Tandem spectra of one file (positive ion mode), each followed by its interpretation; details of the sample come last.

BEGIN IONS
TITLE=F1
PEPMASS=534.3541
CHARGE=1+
393.3359 100 C25H45O3+
345.1773 53
371.1929 39
62.0608 30 C2H8NO+
95.0860 29 C7H11+
347.2253 26
81.0704 25 C6H9+
373.1877 24
104.1073 22 C5H14NO+
366.7771 21
69.0705 21 C5H9+
375.1887 20
83.0861 19 C6H11+
359.1920 19
END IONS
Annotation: The ion is C27H53NO7P+. Likely class: Glycerophospholipids. Eluted at 36.9 min.

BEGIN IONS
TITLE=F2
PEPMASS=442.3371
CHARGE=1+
59.0499 100 C3H7O+
117.0911 37 C6H13O2+
86.0968 24
184.0734 18 C9H12O4+•
90.9770 15
57.0707 13 C4H9+
57.0343 12 C3H5O+
81.0703 8 C6H9+
139.0155 7
95.0860 7 C7H11+
104.1074 7
69.0705 7 C5H9+
345.1776 6
175.1331 6 C9H19O3+
END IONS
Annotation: The ion is C21H48NO8+. Likely class: Organooxygen compounds. Eluted at 38.9 min.

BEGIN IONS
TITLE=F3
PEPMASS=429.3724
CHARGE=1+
201.1638 100 C15H21+
109.1015 99 C8H13+
95.0860 86 C7H11+
81.0705 77 C6H9+
121.1014 60 C9H13+
123.1171 56 C9H15+
149.1326 55 C11H17+
135.1167 50 C10H15+
69.0705 48 C5H9+
147.1168 48 C11H15+
107.0858 44 C8H11+
393.3515 41 C29H45+
215.1791 35 C16H23+
57.0707 35 C4H9+
END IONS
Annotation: The ion is best explained as C29H49O2+. Eluted at 40.2 min.

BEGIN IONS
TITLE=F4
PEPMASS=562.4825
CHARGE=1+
562.4824 100 precursor
544.4723 48 C35H62NO3+
526.4617 17 C35H60NO2+
373.2099 9
545.4746 7
375.2054 7
377.2028 7
376.2073 5
60.0451 5 C2H6NO+
95.0859 4 C7H11+
371.1937 4
549.1381 4
123.1169 4 C9H15+
137.1324 4 C10H17+
END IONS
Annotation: Ion C35H64NO4+, likely [M+H]+ of C35H63NO4; structure open. Eluted at 40.3 min.
Ranked candidates for C35H63NO4 [M+H]+: 35-aminobacteriohopane-31,32,33,34-tetrol, CC(CC(O)C(O)C(O)C(O)CN)C1CCC2(C)C1CCC1(C)C2CCC2C3(C)CCCC(C)(C)C3CCC21C (0.08) | CC(C(O)C(O)C(O)C(O)CN)C1CCC2(C)C1CCC1(C)C2CCC2C3(C)CCC(C)C(C)(C)C3CCC21C (in silico) (0.04) | something else (0.88)

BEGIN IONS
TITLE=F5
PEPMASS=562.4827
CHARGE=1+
562.4825 100 precursor
544.4722 40 C35H62NO3+
526.4608 14
545.4761 7
377.2040 5
373.2089 5
375.2053 4
95.0859 4 C7H11+
60.0452 4 C2H6NO+
90.0553 4 C3H8NO2+
527.4655 3
376.2063 3
191.1795 3 C14H23+
163.1482 3 C12H19+
END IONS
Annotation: Ion C35H64NO4+, likely [M+H]+ of C35H63NO4; structure open. Eluted at 40.8 min.
Ranked candidates for C35H63NO4 [M+H]+: 35-aminobacteriohopane-31,32,33,34-tetrol, CC(CC(O)C(O)C(O)C(O)CN)C1CCC2(C)C1CCC1(C)C2CCC2C3(C)CCCC(C)(C)C3CCC21C (0.16) | CC(C(O)C(O)C(O)C(O)CN)C1CCC2(C)C1CCC1(C)C2CCC2C3(C)CCC(C)C(C)(C)C3CCC21C (in silico) (0.05) | something else (0.79)

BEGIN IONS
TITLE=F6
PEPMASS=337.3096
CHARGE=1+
97.1016 100 C7H13+
69.0705 85 C5H9+
83.0861 83 C6H11+
57.0707 59 C4H9+
111.1171 59 C8H15+
95.0860 51 C7H11+
81.0705 49 C6H9+
135.1169 43 C10H15+
276.1906 42
109.1015 39 C8H13+
71.0862 32 C5H11+
59.0499 31 C3H7O+
301.2881 26
149.1326 24 C11H17+
END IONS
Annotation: The ion is C22H41O2+. Eluted at 41.6 min.

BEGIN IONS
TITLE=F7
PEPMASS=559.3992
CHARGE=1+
59.0499 100 C3H7O+
379.3356 73 C28H43+
85.0289 69 C4H5O2+
109.1014 53 C8H13+
227.1792 50 C17H23+
127.0390 42 C6H7O3+
95.0859 38 C7H11+
215.1790 28
201.1640 24 C15H21+
81.0704 24 C6H9+
117.0912 24 C6H13O2+
123.1169 23 C9H15+
257.2276 22 C19H29+
121.1013 22 C9H13+
END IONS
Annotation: The ion is C34H55O6+. Likely class: Steroids and steroid derivatives. Eluted at 41.9 min.

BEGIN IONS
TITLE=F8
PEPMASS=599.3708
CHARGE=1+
59.0499 100 C3H7O+
289.1774 46
581.3808 37
117.0914 32 C6H13O2+
101.0596 22 C5H9O2+
90.9769 14
89.0600 10
57.0342 9 C3H5O+
81.0702 8 C6H9+
139.0151 8 C5H8KO2+
345.2007 7
133.0853 6
364.7776 6
493.1971 6
END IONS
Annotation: Ion C34H56KO6+, likely [M+K]+ of C34H56O6; structure open. Likely class: Steroids and steroid derivatives. Another ion of the same compound would help confirm this. Eluted at 42.1 min.

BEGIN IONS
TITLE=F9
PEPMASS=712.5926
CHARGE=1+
89.0602 100
85.1018 43 C6H13+
133.0859 41
57.0707 32 C4H9+
71.0862 30 C5H11+
177.1125 12
59.0499 6 C3H7O+
87.0444 5 C4H7O2+
583.3921 5
164.0089 5
633.4487 4
57.0342 4
120.9663 4
174.7913 3
END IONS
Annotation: Ion C38H82NO10+, likely [M+NH4]+ of C38H78O10; structure open. Likely class: Organooxygen compounds. Eluted at 42.3 min.
Ranked candidates for C38H78O10 [M+NH4]+: CCCCCCCCCCCCCCCCCCCCOCCOCCOCCOCCOCCOCCOCCOCCOCCO (in silico) (0.14) | CCCCCCCCCCCCCCCCCCOCCOCCOCCOCCOCCOCCOCCOCCOCCOCC (0.05) | CCCCCCCCCCCCCCCCCCOCC(C)OCC(C)OCCOCCOCCOCCOCCOCCOCCO (in silico) (0.03) | something else (0.78)

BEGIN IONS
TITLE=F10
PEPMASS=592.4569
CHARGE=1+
85.0289 100 C4H5O2+
381.3512 55
139.0155 50
318.3151 46
99.0445 42 C5H7O2+
229.1953 37 C17H25+
109.1014 32 C8H13+
90.9771 20
256.9138 19
145.0495 17 C6H9O4+
95.0860 17 C7H11+
254.9172 16
81.0705 14 C6H9+
285.0096 14
END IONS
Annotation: Ion C35H62NO6+, likely [M+NH4]+ of C35H58O6; structure open. Eluted at 44.3 min.

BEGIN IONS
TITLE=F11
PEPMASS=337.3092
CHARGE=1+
69.0706 100
83.0860 100 C6H11+
97.1015 94 C7H13+
95.0859 92 C7H11+
81.0704 85 C6H9+
273.2574 67 C20H33+
109.1014 58 C8H13+
121.1013 45 C9H13+
67.0549 43
133.1012 41 C10H13+
135.1167 39 C10H15+
111.1171 37 C8H15+
57.0707 36
291.2680 35 C20H35O+
END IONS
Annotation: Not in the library, but it fragments like FA 18:2 ethyl ester offset by +28.0313 = +C2H4. So [M+H]+ of C22H40O2. Likely change: C2H4 more (chain two carbons longer, or two methyls). The link is tentative. Eluted at 44.9 min.

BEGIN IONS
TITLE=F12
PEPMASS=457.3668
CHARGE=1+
191.1794 100 C14H23+
95.0859 91 C7H11+
109.1014 87 C8H13+
161.1325 71 C12H17+
129.0523 61
135.1168 58 C10H15+
149.1325 54 C11H17+
123.1170 45 C9H15+
121.1013 41 C9H13+
203.1793 40 C15H23+
81.0704 40 C6H9+
107.0858 32 C8H11+
59.0499 29 C3H7O+
189.1638 27 C14H21+
END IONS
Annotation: Ion C30H49O3+, likely [M+H]+ of C30H48O3; structure open. Likely class: Prenol lipids. Eluted at 45.1 min.
Ranked candidates for C30H48O3 [M+H]+: Oleanolic acid, CC1(C)CCC2(C(=O)O)CCC3(C)C(=CCC4C5(C)CCC(O)C(C)(C)C5CCC43C)C2C1 (0.13) | Dulcioic acid, CC1C(C(=O)O)CCC2(C)CCC3(C)C(=CCC4C5(C)CCC(O)C(C)(C)C5CCC43C)C12 (0.06) | Oleanolic Acid (Caryophyllin), CC1(C)CC(C(=O)O)C2CCC3(C)C(=CCC4C5(C)CCC(O)C(C)(C)C5CCC43C)C2C1 (0.06) | Katonic acid, CC1(C(=O)O)CCC2(C)CCC3(C)C(=CCC4C5(C)CCC(O)C(C)(C)C5CCC43C)C2C1 (0.05) | Ursolic acid (Malol), CC1CC(C(=O)O)C2CCC3(C)C(=CCC4C5(C)CCC(O)C(C)(C)C5CCC43C)C2C1C (0.05) | something else (0.65)

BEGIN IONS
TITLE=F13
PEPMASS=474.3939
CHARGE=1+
86.0970 100
338.7987 79
340.7990 76
191.1796 75 C14H23+
95.0859 67 C7H11+
59.0499 62 C3H7O+
366.7790 55
109.1015 49 C8H13+
364.7806 45
431.2174 44
90.9771 44
57.0706 42 C4H9+
362.7819 39
312.8373 39
END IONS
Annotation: The ion is C30H52NO3+. Eluted at 45.2 min.

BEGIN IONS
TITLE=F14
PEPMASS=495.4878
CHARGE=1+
254.2478 100 C16H32NO+
282.2791 93 C18H36NO+
285.2899 56 C17H37N2O+
313.3211 47 C19H41N2O+
334.8072 14
89.0601 13
342.7984 13
338.8014 13
340.7989 12
267.2795 11 C17H35N2+
295.3103 9
270.8771 8
368.7767 8
274.8729 8
END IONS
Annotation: Ion C31H63N2O2+, likely [M+H]+ of C31H62N2O2; structure open. Likely class: Fatty Acyls. Eluted at 46.2 min.
Ranked candidates for C31H62N2O2 [M+H]+: CCCCCCCCCCCCCC(=O)N(C)CCCN(C)C(=O)CCCCCCCCCCC (in silico) (0.16) | something else (0.84)

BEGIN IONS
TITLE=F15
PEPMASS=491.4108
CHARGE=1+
81.0705 100 C6H9+
121.1014 99 C9H13+
95.0859 85 C7H11+
97.1016 66 C7H13+
67.0550 63 C5H7+
163.1479 63 C12H19+
107.0858 61 C8H11+
83.0861 60 C6H11+
69.0705 55 C5H9+
311.2579 48 C19H35O3+
97.0651 44 C6H9O+
93.0703 42 C7H9+
135.1168 40 C10H15+
320.3306 39
END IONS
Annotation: The ion is C31H55O4+. Eluted at 49.4 min.

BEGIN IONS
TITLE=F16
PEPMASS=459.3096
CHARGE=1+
109.1014 100 C8H13+
69.0706 97 C5H9+
95.0858 82 C7H11+
107.0858 75 C8H11+
85.0653 73 C5H9O+
81.0704 63 C6H9+
441.2997 62 C28H41O4+
99.0444 56 C5H7O2+
359.1679 49
111.0809 48 C7H11O+
121.1014 46 C9H13+
93.0702 44 C7H9+
89.0601 37
423.2903 37 C28H39O3+
END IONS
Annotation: The ion is C28H43O5+. Eluted at 50.0 min.

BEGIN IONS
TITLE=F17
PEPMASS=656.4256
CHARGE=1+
164.0081 100 C2H8NNaO4P+
120.9661 79
493.4265 61 C31H57O4+
515.4050 51
59.0499 42 C3H7O+
514.4628 18 C32H61NNaO2+
517.0530 15
364.8575 13
95.0858 8 C7H11+
101.0600 8 C5H9O2+
494.4259 7
121.1018 6 C9H13+
183.1751 5 C12H23O+
90.9769 5
END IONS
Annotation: Ion C33H64NNaO8P+, likely [M+Na]+ of C33H64NO8P; structure open. Likely class: Glycerophospholipids. Eluted at 51.0 min.

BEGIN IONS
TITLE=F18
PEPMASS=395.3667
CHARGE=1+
109.1015 100 C8H13+
191.1793 85 C14H23+
95.0859 83 C7H11+
135.1168 53 C10H15+
121.1013 46 C9H13+
81.0704 46 C6H9+
149.1324 44 C11H17+
203.1793 39 C15H23+
123.1170 33 C9H15+
107.0858 31 C8H11+
177.1637 31 C13H21+
69.0705 29 C5H9+
189.1638 21 C14H21+
111.1171 20 C8H15+
END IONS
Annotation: The ion is C29H47+. Likely class: Steroids and steroid derivatives. Eluted at 51.7 min.

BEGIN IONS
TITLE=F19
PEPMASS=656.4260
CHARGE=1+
164.0084 100 C2H8NNaO4P+
493.4250 72
120.9663 71
515.4109 55
59.0499 51 C3H7O+
514.4608 19 C32H61NNaO2+
101.0603 18 C5H9O2+
89.0602 16
117.0913 9 C6H13O2+
57.0343 7 C3H5O+
516.4149 7
420.1841 7
364.8587 6
135.1169 6 C10H15+
END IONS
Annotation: Ion C33H64NNaO8P+, likely [M+Na]+ of C33H64NO8P; structure open. Likely class: Glycerophospholipids. Eluted at 51.8 min.

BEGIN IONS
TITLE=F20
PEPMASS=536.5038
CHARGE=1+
518.4935 100 C34H64NO2+
282.2791 75 C18H36NO+
264.2690 43 C18H34N+
299.0614 43
60.0450 28 C2H6NO+
262.2527 22 C18H32N+
364.7812 21
366.7774 20
338.8016 18
342.7968 17
368.7762 17
519.4971 17
81.0704 17 C6H9+
83.0861 14 C6H11+
END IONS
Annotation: Level 3: Cer 34:2;O2 | C34H65NO3 | [M+H]+. Sum composition; the individual chains are not resolved. Eluted at 52.3 min.

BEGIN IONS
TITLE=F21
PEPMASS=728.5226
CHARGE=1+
184.0732 100 C5H15NO4P+
262.2524 14
86.0969 5 C5H12N+
90.9767 4
59.0497 2
125.0000 1
146.0353 1
250.2538 1
83.0854 1
301.3022 1
67.0550 1
END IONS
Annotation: Level 3: PC 32:3 | C40H74NO8P | [M+H]+. Only the total of carbons and double bonds is known. Eluted at 52.6 min.

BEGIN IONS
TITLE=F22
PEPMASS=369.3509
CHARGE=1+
369.3514 100 precursor
147.1166 71 C11H15+
161.1324 66 C12H17+
135.1167 49 C10H15+
109.1014 48 C8H13+
95.0859 39 C7H11+
81.0704 33 C6H9+
175.1481 28 C13H19+
149.1324 27 C11H17+
121.1012 23 C9H13+
123.1170 23 C9H15+
83.0860 22 C6H11+
97.1015 20 C7H13+
215.1792 19 C16H23+
END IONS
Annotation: The ion is C27H45+. Likely class: Steroids and steroid derivatives. Eluted at 53.0 min.

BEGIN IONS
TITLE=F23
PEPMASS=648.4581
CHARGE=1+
507.4405 100 C32H59O4+
95.0860 36 C7H11+
97.1015 23 C7H13+
71.0861 13 C5H11+
81.0703 13 C6H9+
237.2213 12 C16H29O+
109.1015 12 C8H13+
197.1900 11 C13H25O+
90.9770 10
59.0500 10 C3H7O+
57.0706 9 C4H9+
69.0706 9 C5H9+
89.0602 8
366.7773 7
END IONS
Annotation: [M+H]+ of PE 29:1, C34H66NO8P (rule-based lipid annotation). Eluted at 53.5 min.

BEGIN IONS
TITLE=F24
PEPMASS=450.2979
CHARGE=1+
450.2977 100 precursor
86.0969 57 C5H12N+
391.2239 29
163.0153 14 C5H8O4P+
124.9999 7 C2H6O4P+
181.0260 6 C5H10O5P+
184.0731 4 C5H15NO4P+
392.2270 4
85.0764 4
57.0706 4 C4H9+
95.0858 3 C7H11+
71.0862 3 C5H11+
90.9770 3
211.2055 2 C14H27O+
END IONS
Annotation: The ion is C22H45NO6P+. Likely class: Glycerophospholipids. Eluted at 53.6 min.

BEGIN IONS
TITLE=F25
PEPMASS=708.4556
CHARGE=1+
164.0080 100 C2H8NNaO4P+
120.9663 70
567.4415 55
545.4565 47
708.4615 43 precursor
184.0736 37
90.9769 25
59.0500 22 C3H7O+
81.0707 9 C6H9+
95.0860 8 C7H11+
395.7812 8
677.4204 8
83.0858 7 C6H11+
329.6789 7
END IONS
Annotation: The ion is C37H68NNaO8P+. Likely class: Glycerophospholipids. Eluted at 54.1 min.

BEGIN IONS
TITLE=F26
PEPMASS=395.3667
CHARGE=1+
395.3669 100 precursor
109.1015 87 C8H13+
95.0859 75 C7H11+
69.0705 70 C5H9+
81.0704 64 C6H9+
243.2107 57 C18H27+
137.1324 56 C10H17+
123.1170 49 C9H15+
135.1168 48 C10H15+
149.1324 41 C11H17+
111.1171 37 C8H15+
257.2260 35
189.1637 34 C14H21+
121.1013 31 C9H13+
END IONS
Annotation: The ion is C29H47+. Likely class: Steroids and steroid derivatives. Eluted at 54.9 min.

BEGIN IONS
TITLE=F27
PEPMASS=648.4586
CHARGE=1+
507.4410 100 C32H59O4+
95.0859 41 C7H11+
66.9899 33
197.1896 26 C13H25O+
97.1016 23 C7H13+
57.0705 21 C4H9+
109.1015 21 C8H13+
237.2216 18 C16H29O+
83.0860 18 C6H11+
71.0860 17 C5H11+
508.4468 10
123.1172 9 C9H15+
69.0704 9 C5H9+
67.0549 9 C5H7+
END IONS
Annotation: phosphatidylethanolamine; PE 29:1; C34H66NO8P; [M+H]+. Eluted at 54.9 min.

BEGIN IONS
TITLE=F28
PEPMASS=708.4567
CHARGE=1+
164.0082 100 C2H8NNaO4P+
120.9663 89
567.4378 72 C35H60NaO4+
545.4560 68
708.4579 13 precursor
95.0860 11 C7H11+
81.0704 10 C6H9+
568.4466 9 C31H64NNaO4P+
411.1900 8
546.4581 8
90.9772 7
145.9978 7 C2H6NNaO3P+
237.2211 4 C16H29O+
109.1013 4
END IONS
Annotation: Ion C37H68NNaO8P+, likely [M+Na]+ of C37H68NO8P; structure open. Likely class: Glycerophospholipids. Eluted at 55.2 min.

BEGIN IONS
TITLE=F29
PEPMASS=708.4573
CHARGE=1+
164.0081 100 C2H8NNaO4P+
120.9662 79
545.4564 52
567.4382 51 C35H60NaO4+
95.0862 13 C7H11+
90.9771 11
184.0736 10
546.4587 8
81.0704 7 C6H9+
568.4490 7
135.1170 7 C10H15+
145.9975 6 C2H6NNaO3P+
109.1016 3
69.0704 3
END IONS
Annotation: The ion is C37H68NNaO8P+. Likely class: Glycerophospholipids. Eluted at 55.6 min.

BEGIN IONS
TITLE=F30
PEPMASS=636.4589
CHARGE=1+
262.2529 100 C18H32N+
495.4404 93 C31H59O4+
354.2086 64
95.0859 38 C7H11+
71.0862 32 C5H11+
57.0706 31 C4H9+
211.2053 28 C14H27O+
109.1015 27 C8H13+
81.0703 21 C6H9+
85.1017 20 C6H13+
280.2635 20 C18H34NO+
90.9771 15
263.2566 15
328.1934 15
END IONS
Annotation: The ion is C33H67NO8P+. Likely class: Glycerophospholipids. Eluted at 55.9 min.

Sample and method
Organism: Bathymodiolus azoricus
Instrument: Q Exactive
Preparation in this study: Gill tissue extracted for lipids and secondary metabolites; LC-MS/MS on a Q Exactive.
Material: gill tissue
Data set: Bathymodiolus comp
